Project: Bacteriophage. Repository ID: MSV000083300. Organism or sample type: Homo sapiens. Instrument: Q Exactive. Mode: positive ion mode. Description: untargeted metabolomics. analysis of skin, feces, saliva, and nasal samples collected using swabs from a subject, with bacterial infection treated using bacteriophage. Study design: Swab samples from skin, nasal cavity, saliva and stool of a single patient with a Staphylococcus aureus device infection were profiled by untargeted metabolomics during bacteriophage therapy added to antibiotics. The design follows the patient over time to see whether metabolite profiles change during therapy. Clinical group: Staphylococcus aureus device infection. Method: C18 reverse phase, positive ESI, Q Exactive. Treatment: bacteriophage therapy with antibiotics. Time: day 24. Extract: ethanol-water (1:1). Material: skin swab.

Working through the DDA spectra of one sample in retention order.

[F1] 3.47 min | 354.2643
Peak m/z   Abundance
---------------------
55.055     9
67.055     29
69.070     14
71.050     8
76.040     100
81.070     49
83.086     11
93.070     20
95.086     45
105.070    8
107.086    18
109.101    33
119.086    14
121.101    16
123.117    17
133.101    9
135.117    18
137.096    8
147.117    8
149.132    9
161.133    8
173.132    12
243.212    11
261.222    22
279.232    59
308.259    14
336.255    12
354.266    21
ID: Composition C20H36NO4+; not identified further. Likely class: Carboxylic acids and derivatives. (p = 1.00).
Assigned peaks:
- m/z 354.266 C20H36NO4+ (precursor)
- m/z 308.259 C19H34NO2+
- m/z 279.232 C18H31O2+
- m/z 261.222 C18H29O+
- m/z 173.132 C13H17+
- m/z 161.133 C12H17+
- m/z 149.132 C11H17+
- m/z 147.117 C11H15+
- m/z 137.096 C9H13O+
- m/z 135.117 C10H15+
- m/z 133.101 C10H13+
- m/z 123.117 C9H15+
- m/z 121.101 C9H13+
- m/z 119.086 C9H11+
- m/z 109.101 C8H13+
- m/z 107.086 C8H11+
- m/z 105.070 C8H9+
- m/z 95.086 C7H11+
- m/z 93.070 C7H9+
- m/z 83.086 C6H11+
- m/z 81.070 C6H9+
- m/z 76.040 C2H6NO2+
- m/z 71.050 C4H7O+
- m/z 69.070 C5H9+
- m/z 67.055 C5H7+
- m/z 55.055 C4H7+

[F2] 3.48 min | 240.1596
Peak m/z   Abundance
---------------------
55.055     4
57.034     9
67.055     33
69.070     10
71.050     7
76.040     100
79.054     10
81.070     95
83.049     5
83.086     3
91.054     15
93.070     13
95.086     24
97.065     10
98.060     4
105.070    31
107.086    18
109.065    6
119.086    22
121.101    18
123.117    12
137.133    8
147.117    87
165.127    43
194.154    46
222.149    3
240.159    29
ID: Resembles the [M+H-H2O]+ spectrum of 3-hydroxydecanoyl glycine (CCCCCCCC(O)CC(=O)NCC(=O)O, m/z 228.1594); the precursor differs by +C. Ion formula C13H22NO3+. Treat the relationship as a lead only.
Assigned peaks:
- m/z 240.159 C13H22NO3+ (precursor)
- m/z 222.149 C13H20NO2+
- m/z 194.154 C12H20NO+
- m/z 165.127 C11H17O+
- m/z 147.117 C11H15+
- m/z 137.133 C10H17+
- m/z 123.117 C9H15+
- m/z 121.101 C9H13+
- m/z 119.086 C9H11+
- m/z 109.065 C7H9O+
- m/z 107.086 C8H11+
- m/z 105.070 C8H9+
- m/z 97.065 C6H9O+
- m/z 95.086 C7H11+
- m/z 93.070 C7H9+
- m/z 91.054 C7H7+
- m/z 83.086 C6H11+
- m/z 83.049 C5H7O+
- m/z 81.070 C6H9+
- m/z 79.054 C6H7+
- m/z 76.040 C2H6NO2+
- m/z 71.050 C4H7O+
- m/z 69.070 C5H9+
- m/z 67.055 C5H7+
- m/z 57.034 C3H5O+
- m/z 55.055 C4H7+

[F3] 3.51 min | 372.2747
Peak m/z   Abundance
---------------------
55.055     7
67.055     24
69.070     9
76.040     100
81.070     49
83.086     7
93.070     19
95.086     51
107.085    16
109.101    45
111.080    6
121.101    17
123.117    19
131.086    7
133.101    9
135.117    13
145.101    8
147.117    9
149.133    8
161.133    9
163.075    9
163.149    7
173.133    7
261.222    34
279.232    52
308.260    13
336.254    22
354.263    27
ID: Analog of 3-hydroxyhexadecanoyl glycine (CCCCCCCCCCCCCC(O)CC(=O)NCC(=O)O); mass difference +42.0106, +C2H2O. Likely C20H37NO5, observed as [M+H]+. The formula is firmer than the structure.
Assigned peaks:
- m/z 354.263 C20H36NO4+
- m/z 279.232 C18H31O2+
- m/z 261.222 C18H29O+
- m/z 163.149 C12H19+
- m/z 149.133 C11H17+
- m/z 135.117 C10H15+
- m/z 123.117 C9H15+
- m/z 121.101 C9H13+
- m/z 111.080 C7H11O+
- m/z 109.101 C8H13+
- m/z 107.085 C8H11+
- m/z 95.086 C7H11+
- m/z 93.070 C7H9+
- m/z 83.086 C6H11+
- m/z 81.070 C6H9+
- m/z 76.040 C2H6NO2+
- m/z 69.070 C5H9+
- m/z 67.055 C5H7+
- m/z 55.055 C4H7+

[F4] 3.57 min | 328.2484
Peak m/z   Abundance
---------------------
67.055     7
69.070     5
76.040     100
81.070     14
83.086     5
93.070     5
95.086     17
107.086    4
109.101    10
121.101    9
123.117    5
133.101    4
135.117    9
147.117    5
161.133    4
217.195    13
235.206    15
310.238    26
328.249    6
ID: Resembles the [M+H]+ spectrum of 3-hydroxyhexadecanoyl glycine (CCCCCCCCCCCCCC(O)CC(=O)NCC(=O)O, m/z 330.2639); the precursor differs by -H2. Ion C18H34NO4+, neutral C18H33NO4. Reads as two fewer hydrogens (one more ring or double bond).
Assigned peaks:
- m/z 328.249 C18H34NO4+ (precursor)
- m/z 310.238 C18H32NO3+
- m/z 235.206 C16H27O+
- m/z 217.195 C16H25+
- m/z 161.133 C12H17+
- m/z 147.117 C11H15+
- m/z 135.117 C10H15+
- m/z 133.101 C10H13+
- m/z 123.117 C9H15+
- m/z 121.101 C9H13+
- m/z 109.101 C8H13+
- m/z 107.086 C8H11+
- m/z 95.086 C7H11+
- m/z 93.070 C7H9+
- m/z 83.086 C6H11+
- m/z 81.070 C6H9+
- m/z 76.040 C2H6NO2+
- m/z 69.070 C5H9+
- m/z 67.055 C5H7+

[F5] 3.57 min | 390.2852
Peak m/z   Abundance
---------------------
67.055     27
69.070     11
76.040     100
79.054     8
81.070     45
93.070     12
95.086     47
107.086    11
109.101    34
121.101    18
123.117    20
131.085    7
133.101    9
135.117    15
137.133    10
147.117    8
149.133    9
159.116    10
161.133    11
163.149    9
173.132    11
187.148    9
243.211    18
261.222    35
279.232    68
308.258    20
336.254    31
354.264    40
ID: Ion C20H40NO6+, likely [M+H]+ of C20H39NO6; structure open. Likely class: Carboxylic acids and derivatives. (p = 0.97).
Assigned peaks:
- m/z 354.264 C20H36NO4+
- m/z 336.254 C20H34NO3+
- m/z 308.258 C19H34NO2+
- m/z 279.232 C18H31O2+
- m/z 261.222 C18H29O+
- m/z 243.211 C18H27+
- m/z 187.148 C14H19+
- m/z 173.132 C13H17+
- m/z 163.149 C12H19+
- m/z 161.133 C12H17+
- m/z 159.116 C12H15+
- m/z 149.133 C11H17+
- m/z 147.117 C11H15+
- m/z 137.133 C10H17+
- m/z 135.117 C10H15+
- m/z 133.101 C10H13+
- m/z 131.085 C10H11+
- m/z 123.117 C9H15+
- m/z 121.101 C9H13+
- m/z 109.101 C8H13+
- m/z 107.086 C8H11+
- m/z 95.086 C7H11+
- m/z 93.070 C7H9+
- m/z 81.070 C6H9+
- m/z 79.054 C6H7+
- m/z 76.040 C2H6NO2+
- m/z 69.070 C5H9+
- m/z 67.055 C5H7+
Chance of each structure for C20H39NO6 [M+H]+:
- O=C(O)CNC(=O)CCCCCCCC(O)C(O)CCCCCCCCO (in silico), p=0.12
- something else, p=0.88

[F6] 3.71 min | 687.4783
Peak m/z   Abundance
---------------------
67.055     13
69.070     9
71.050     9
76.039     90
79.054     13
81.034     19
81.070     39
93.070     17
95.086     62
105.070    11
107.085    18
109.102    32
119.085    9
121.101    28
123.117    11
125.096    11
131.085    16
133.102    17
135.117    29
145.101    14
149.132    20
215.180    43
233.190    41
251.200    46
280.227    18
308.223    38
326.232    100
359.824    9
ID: Composition C36H67N2O10+; not identified further. Likely class: Carboxylic acids and derivatives. This ion alone may not settle the call. (p = 0.95).
Assigned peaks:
- m/z 326.232 C18H32NO4+
- m/z 280.227 C17H30NO2+
- m/z 251.200 C16H27O2+
- m/z 233.190 C16H25O+
- m/z 215.180 C16H23+
- m/z 149.132 C11H17+
- m/z 145.101 C11H13+
- m/z 135.117 C10H15+
- m/z 133.102 C10H13+
- m/z 131.085 C10H11+
- m/z 125.096 C8H13O+
- m/z 123.117 C9H15+
- m/z 121.101 C9H13+
- m/z 119.085 C9H11+
- m/z 109.102 C8H13+
- m/z 107.085 C8H11+
- m/z 105.070 C8H9+
- m/z 95.086 C7H11+
- m/z 93.070 C7H9+
- m/z 81.070 C6H9+
- m/z 81.034 C5H5O+
- m/z 79.054 C6H7+
- m/z 76.039 C2H6NO2+
- m/z 71.050 C4H7O+
- m/z 69.070 C5H9+
- m/z 67.055 C5H7+

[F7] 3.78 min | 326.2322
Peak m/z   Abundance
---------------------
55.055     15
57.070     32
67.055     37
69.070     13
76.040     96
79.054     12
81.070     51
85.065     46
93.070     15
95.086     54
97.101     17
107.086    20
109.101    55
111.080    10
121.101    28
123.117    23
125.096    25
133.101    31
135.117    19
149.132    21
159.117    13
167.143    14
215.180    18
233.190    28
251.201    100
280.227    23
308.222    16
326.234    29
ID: Composition C18H32NO4+; not identified further. Likely class: Carboxylic acids and derivatives. (p = 0.99).
Assigned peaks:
- m/z 326.234 C18H32NO4+ (precursor)
- m/z 308.222 C18H30NO3+
- m/z 280.227 C17H30NO2+
- m/z 251.201 C16H27O2+
- m/z 233.190 C16H25O+
- m/z 215.180 C16H23+
- m/z 167.143 C11H19O+
- m/z 159.117 C12H15+
- m/z 149.132 C11H17+
- m/z 135.117 C10H15+
- m/z 133.101 C10H13+
- m/z 125.096 C8H13O+
- m/z 123.117 C9H15+
- m/z 121.101 C9H13+
- m/z 111.080 C7H11O+
- m/z 109.101 C8H13+
- m/z 107.086 C8H11+
- m/z 97.101 C7H13+
- m/z 95.086 C7H11+
- m/z 93.070 C7H9+
- m/z 85.065 C5H9O+
- m/z 81.070 C6H9+
- m/z 79.054 C6H7+
- m/z 76.040 C2H6NO2+
- m/z 69.070 C5H9+
- m/z 67.055 C5H7+
- m/z 57.070 C4H9+
- m/z 55.055 C4H7+

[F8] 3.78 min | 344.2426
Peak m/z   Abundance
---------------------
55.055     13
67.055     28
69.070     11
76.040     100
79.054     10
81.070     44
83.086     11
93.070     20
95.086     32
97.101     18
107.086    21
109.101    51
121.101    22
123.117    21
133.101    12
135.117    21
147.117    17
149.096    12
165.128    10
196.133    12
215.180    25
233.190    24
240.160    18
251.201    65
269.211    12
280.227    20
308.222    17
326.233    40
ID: Level 3: related to the [M+H]+ ion of 3-hydroxyhexadecanoyl glycine, CCCCCCCCCCCCCC(O)CC(=O)NCC(=O)O, with +O -H2 (+13.9793 Da). Likely C18H33NO5, observed as [M+H]+. The scaffold is a hypothesis.
Assigned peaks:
- m/z 326.233 C18H32NO4+
- m/z 280.227 C17H30NO2+
- m/z 251.201 C16H27O2+
- m/z 233.190 C16H25O+
- m/z 165.128 C11H17O+
- m/z 149.096 C10H13O+
- m/z 135.117 C10H15+
- m/z 123.117 C9H15+
- m/z 121.101 C9H13+
- m/z 109.101 C8H13+
- m/z 107.086 C8H11+
- m/z 97.101 C7H13+
- m/z 95.086 C7H11+
- m/z 93.070 C7H9+
- m/z 83.086 C6H11+
- m/z 81.070 C6H9+
- m/z 79.054 C6H7+
- m/z 76.040 C2H6NO2+
- m/z 69.070 C5H9+
- m/z 67.055 C5H7+
- m/z 55.055 C4H7+

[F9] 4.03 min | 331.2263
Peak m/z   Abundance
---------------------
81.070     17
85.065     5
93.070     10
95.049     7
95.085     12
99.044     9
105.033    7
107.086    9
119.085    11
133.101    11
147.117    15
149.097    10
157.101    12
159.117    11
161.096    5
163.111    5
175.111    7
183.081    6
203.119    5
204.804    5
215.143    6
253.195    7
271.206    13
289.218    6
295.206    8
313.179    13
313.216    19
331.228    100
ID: Composition C21H31O3+; not identified further. (p = 1.00).
Assigned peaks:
- m/z 331.228 C21H31O3+ (precursor)
- m/z 313.216 C21H29O2+
- m/z 295.206 C21H27O+
- m/z 271.206 C19H27O+
- m/z 253.195 C19H25+
- m/z 215.143 C15H19O+
- m/z 175.111 C12H15O+
- m/z 163.111 C11H15O+
- m/z 161.096 C11H13O+
- m/z 159.117 C12H15+
- m/z 157.101 C12H13+
- m/z 149.097 C10H13O+
- m/z 147.117 C11H15+
- m/z 133.101 C10H13+
- m/z 119.085 C9H11+
- m/z 107.086 C8H11+
- m/z 105.033 C7H5O+
- m/z 99.044 C5H7O2+
- m/z 95.085 C7H11+
- m/z 95.049 C6H7O+
- m/z 93.070 C7H9+
- m/z 85.065 C5H9O+
- m/z 81.070 C6H9+

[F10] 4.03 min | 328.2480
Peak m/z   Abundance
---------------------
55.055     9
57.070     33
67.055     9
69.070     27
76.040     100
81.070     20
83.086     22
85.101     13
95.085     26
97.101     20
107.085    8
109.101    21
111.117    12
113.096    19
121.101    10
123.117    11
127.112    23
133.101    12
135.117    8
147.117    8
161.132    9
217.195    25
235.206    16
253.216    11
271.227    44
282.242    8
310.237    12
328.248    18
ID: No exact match. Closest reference: 3-hydroxytetradecanoyl glycine, CCCCCCCCCCCC(O)CC(=O)NCC(=O)O ([M+H]+ 302.2326), shifted by +26.0157 (+C2H2). Formula C18H33NO4, [M+H]+. The formula is firmer than the structure.
Assigned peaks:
- m/z 328.248 C18H34NO4+ (precursor)
- m/z 310.237 C18H32NO3+
- m/z 235.206 C16H27O+
- m/z 217.195 C16H25+
- m/z 161.132 C12H17+
- m/z 147.117 C11H15+
- m/z 135.117 C10H15+
- m/z 133.101 C10H13+
- m/z 123.117 C9H15+
- m/z 121.101 C9H13+
- m/z 113.096 C7H13O+
- m/z 111.117 C8H15+
- m/z 109.101 C8H13+
- m/z 107.085 C8H11+
- m/z 97.101 C7H13+
- m/z 95.085 C7H11+
- m/z 85.101 C6H13+
- m/z 83.086 C6H11+
- m/z 81.070 C6H9+
- m/z 76.040 C2H6NO2+
- m/z 69.070 C5H9+
- m/z 67.055 C5H7+
- m/z 57.070 C4H9+
- m/z 55.055 C4H7+

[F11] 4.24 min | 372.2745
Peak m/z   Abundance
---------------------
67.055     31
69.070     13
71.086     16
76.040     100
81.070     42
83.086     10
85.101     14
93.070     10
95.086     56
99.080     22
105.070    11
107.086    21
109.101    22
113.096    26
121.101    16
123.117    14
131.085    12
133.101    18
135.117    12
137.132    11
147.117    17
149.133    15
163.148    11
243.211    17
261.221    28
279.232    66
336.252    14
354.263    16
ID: Ion C20H38NO5+, likely [M+H]+ of C20H37NO5; structure open. Likely class: Carboxylic acids and derivatives. (p = 0.95).
Assigned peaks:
- m/z 354.263 C20H36NO4+
- m/z 279.232 C18H31O2+
- m/z 261.221 C18H29O+
- m/z 243.211 C18H27+
- m/z 163.148 C12H19+
- m/z 149.133 C11H17+
- m/z 147.117 C11H15+
- m/z 137.132 C10H17+
- m/z 135.117 C10H15+
- m/z 133.101 C10H13+
- m/z 131.085 C10H11+
- m/z 123.117 C9H15+
- m/z 121.101 C9H13+
- m/z 113.096 C7H13O+
- m/z 109.101 C8H13+
- m/z 107.086 C8H11+
- m/z 105.070 C8H9+
- m/z 99.080 C6H11O+
- m/z 95.086 C7H11+
- m/z 93.070 C7H9+
- m/z 85.101 C6H13+
- m/z 83.086 C6H11+
- m/z 81.070 C6H9+
- m/z 76.040 C2H6NO2+
- m/z 71.086 C5H11+
- m/z 69.070 C5H9+
- m/z 67.055 C5H7+

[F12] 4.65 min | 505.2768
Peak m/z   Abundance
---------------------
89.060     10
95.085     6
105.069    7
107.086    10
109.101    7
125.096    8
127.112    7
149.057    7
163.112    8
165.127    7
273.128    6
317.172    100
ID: Ion C26H42NaO8+, likely [M+Na]+ of C26H42O8; structure open. (p = 0.91).
Assigned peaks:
- m/z 317.172 C17H26NaO4+
- m/z 273.128 C20H17O+
- m/z 165.127 C11H17O+
- m/z 163.112 C11H15O+
- m/z 149.057 C7H10NaO2+
- m/z 127.112 C8H15O+
- m/z 125.096 C8H13O+
- m/z 109.101 C8H13+
- m/z 107.086 C8H11+
- m/z 105.069 C8H9+
- m/z 95.085 C7H11+
- m/z 89.060 C4H9O2+

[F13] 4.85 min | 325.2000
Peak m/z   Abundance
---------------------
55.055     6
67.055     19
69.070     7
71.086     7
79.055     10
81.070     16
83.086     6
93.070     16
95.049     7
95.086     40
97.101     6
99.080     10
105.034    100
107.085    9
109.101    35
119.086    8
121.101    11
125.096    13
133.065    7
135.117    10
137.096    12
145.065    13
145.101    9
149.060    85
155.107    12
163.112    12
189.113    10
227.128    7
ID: Best ion formula, uncertain: C18H29O5+. (p = 0.56).
Assigned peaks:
- m/z 227.128 C12H19O4+
- m/z 189.113 C9H17O4+
- m/z 163.112 C11H15O+
- m/z 155.107 C9H15O2+
- m/z 149.060 C9H9O2+
- m/z 145.101 C11H13+
- m/z 145.065 C10H9O+
- m/z 137.096 C9H13O+
- m/z 135.117 C10H15+
- m/z 133.065 C9H9O+
- m/z 125.096 C8H13O+
- m/z 121.101 C9H13+
- m/z 119.086 C9H11+
- m/z 109.101 C8H13+
- m/z 107.085 C8H11+
- m/z 105.034 C7H5O+
- m/z 99.080 C6H11O+
- m/z 97.101 C7H13+
- m/z 95.086 C7H11+
- m/z 95.049 C6H7O+
- m/z 93.070 C7H9+
- m/z 83.086 C6H11+
- m/z 81.070 C6H9+
- m/z 79.055 C6H7+
- m/z 71.086 C5H11+
- m/z 69.070 C5H9+
- m/z 67.055 C5H7+
- m/z 55.055 C4H7+

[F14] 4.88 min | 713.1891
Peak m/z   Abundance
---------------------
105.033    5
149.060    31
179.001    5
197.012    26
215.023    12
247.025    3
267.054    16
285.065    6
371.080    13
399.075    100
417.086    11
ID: Not annotated.

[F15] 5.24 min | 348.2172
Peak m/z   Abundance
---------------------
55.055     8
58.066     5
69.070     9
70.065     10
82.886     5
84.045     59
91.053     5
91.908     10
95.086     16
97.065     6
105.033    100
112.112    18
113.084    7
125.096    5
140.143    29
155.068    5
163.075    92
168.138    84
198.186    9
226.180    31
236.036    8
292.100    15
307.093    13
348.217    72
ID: Composition C20H30NO4+; not identified further. Likely class: Benzene and substituted derivatives. (p = 0.99).
Assigned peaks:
- m/z 348.217 C20H30NO4+ (precursor)
- m/z 226.180 C13H24NO2+
- m/z 198.186 C12H24NO+
- m/z 168.138 C10H18NO+
- m/z 163.075 C10H11O2+
- m/z 140.143 C9H18N+
- m/z 125.096 C8H13O+
- m/z 112.112 C7H14N+
- m/z 105.033 C7H5O+
- m/z 97.065 C6H9O+
- m/z 95.086 C7H11+
- m/z 91.053 C7H7+
- m/z 84.045 C4H6NO+
- m/z 70.065 C4H8N+
- m/z 69.070 C5H9+
- m/z 58.066 C3H8N+
- m/z 55.055 C4H7+

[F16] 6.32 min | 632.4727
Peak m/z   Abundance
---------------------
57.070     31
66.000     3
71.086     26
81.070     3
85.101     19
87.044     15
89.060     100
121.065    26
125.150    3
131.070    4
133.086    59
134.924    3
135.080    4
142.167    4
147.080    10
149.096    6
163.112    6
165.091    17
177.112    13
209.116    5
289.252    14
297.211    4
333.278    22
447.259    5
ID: Ion C34H66NO9+, likely [M+NH4]+ of C34H62O9; structure open. (p = 0.97).
Assigned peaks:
- m/z 447.259 C22H39O9+
- m/z 333.278 C22H37O2+
- m/z 289.252 C20H33O+
- m/z 165.091 C10H13O2+
- m/z 163.112 C11H15O+
- m/z 149.096 C10H13O+
- m/z 147.080 C10H11O+
- m/z 131.070 C6H11O3+
- m/z 121.065 C8H9O+
- m/z 87.044 C4H7O2+
- m/z 85.101 C6H13+
- m/z 71.086 C5H11+
- m/z 57.070 C4H9+

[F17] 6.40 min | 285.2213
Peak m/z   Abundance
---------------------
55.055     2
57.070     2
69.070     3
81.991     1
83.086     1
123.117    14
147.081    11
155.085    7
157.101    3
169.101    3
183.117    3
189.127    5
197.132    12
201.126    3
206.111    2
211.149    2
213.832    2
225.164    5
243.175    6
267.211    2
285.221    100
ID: Ion C20H29O+, likely [M+H]+ of C20H28O; structure open. Likely class: Prenol lipids. (p = 0.80).
Assigned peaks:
- m/z 285.221 C20H29O+ (precursor)
- m/z 267.211 C20H27+
- m/z 243.175 C17H23O+
- m/z 225.164 C17H21+
- m/z 211.149 C16H19+
- m/z 197.132 C15H17+
- m/z 189.127 C13H17O+
- m/z 183.117 C14H15+
- m/z 169.101 C13H13+
- m/z 157.101 C12H13+
- m/z 155.085 C12H11+
- m/z 147.081 C10H11O+
- m/z 123.117 C9H15+
- m/z 83.086 C6H11+
- m/z 69.070 C5H9+
- m/z 57.070 C4H9+
- m/z 55.055 C4H7+
Chance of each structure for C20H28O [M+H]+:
- 7-Dehydroabietanone, CC(C)c1ccc2c(c1)C(=O)CC1C(C)(C)CCCC21C, p=0.49
- something else, p=0.51

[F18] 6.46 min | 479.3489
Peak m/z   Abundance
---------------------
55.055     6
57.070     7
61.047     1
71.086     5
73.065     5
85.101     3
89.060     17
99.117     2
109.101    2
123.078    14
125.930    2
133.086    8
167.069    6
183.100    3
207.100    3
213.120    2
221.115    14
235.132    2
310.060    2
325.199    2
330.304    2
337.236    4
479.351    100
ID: Composition C30H48NaO3+; not identified further. This ion alone may not settle the call. (p = 0.96).
Assigned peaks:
- m/z 479.351 C30H48NaO3+ (precursor)
- m/z 235.132 C14H19O3+
- m/z 221.115 C11H18NaO3+
- m/z 207.100 C10H16NaO3+
- m/z 183.100 C8H16NaO3+
- m/z 167.069 C7H12NaO3+
- m/z 123.078 C6H12NaO+
- m/z 109.101 C8H13+
- m/z 99.117 C7H15+
- m/z 85.101 C6H13+
- m/z 73.065 C4H9O+
- m/z 71.086 C5H11+
- m/z 57.070 C4H9+
- m/z 55.055 C4H7+

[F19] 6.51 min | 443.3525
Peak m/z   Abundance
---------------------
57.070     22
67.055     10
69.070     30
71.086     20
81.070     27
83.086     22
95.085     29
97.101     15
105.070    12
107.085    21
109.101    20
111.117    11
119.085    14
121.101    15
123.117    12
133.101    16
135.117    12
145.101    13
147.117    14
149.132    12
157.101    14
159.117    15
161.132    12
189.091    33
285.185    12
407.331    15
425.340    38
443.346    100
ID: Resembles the [M+H-H2O]+ spectrum of 7alpha-Hydroxycholesterol (CC(C)CCCC(C)C1CCC2C3C(O)C=C4CC(O)CCC4(C)C3CCC12C, m/z 385.3465); the precursor differs by +C2H2O2. Ion formula C29H47O3+. The scaffold is a hypothesis.
Assigned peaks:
- m/z 425.340 C29H45O2+
- m/z 285.185 C19H25O2+
- m/z 189.091 C12H13O2+
- m/z 161.132 C12H17+
- m/z 159.117 C12H15+
- m/z 157.101 C12H13+
- m/z 149.132 C11H17+
- m/z 147.117 C11H15+
- m/z 145.101 C11H13+
- m/z 135.117 C10H15+
- m/z 133.101 C10H13+
- m/z 123.117 C9H15+
- m/z 121.101 C9H13+
- m/z 119.085 C9H11+
- m/z 111.117 C8H15+
- m/z 109.101 C8H13+
- m/z 107.085 C8H11+
- m/z 105.070 C8H9+
- m/z 97.101 C7H13+
- m/z 95.085 C7H11+
- m/z 83.086 C6H11+
- m/z 81.070 C6H9+
- m/z 71.086 C5H11+
- m/z 69.070 C5H9+
- m/z 67.055 C5H7+
- m/z 57.070 C4H9+
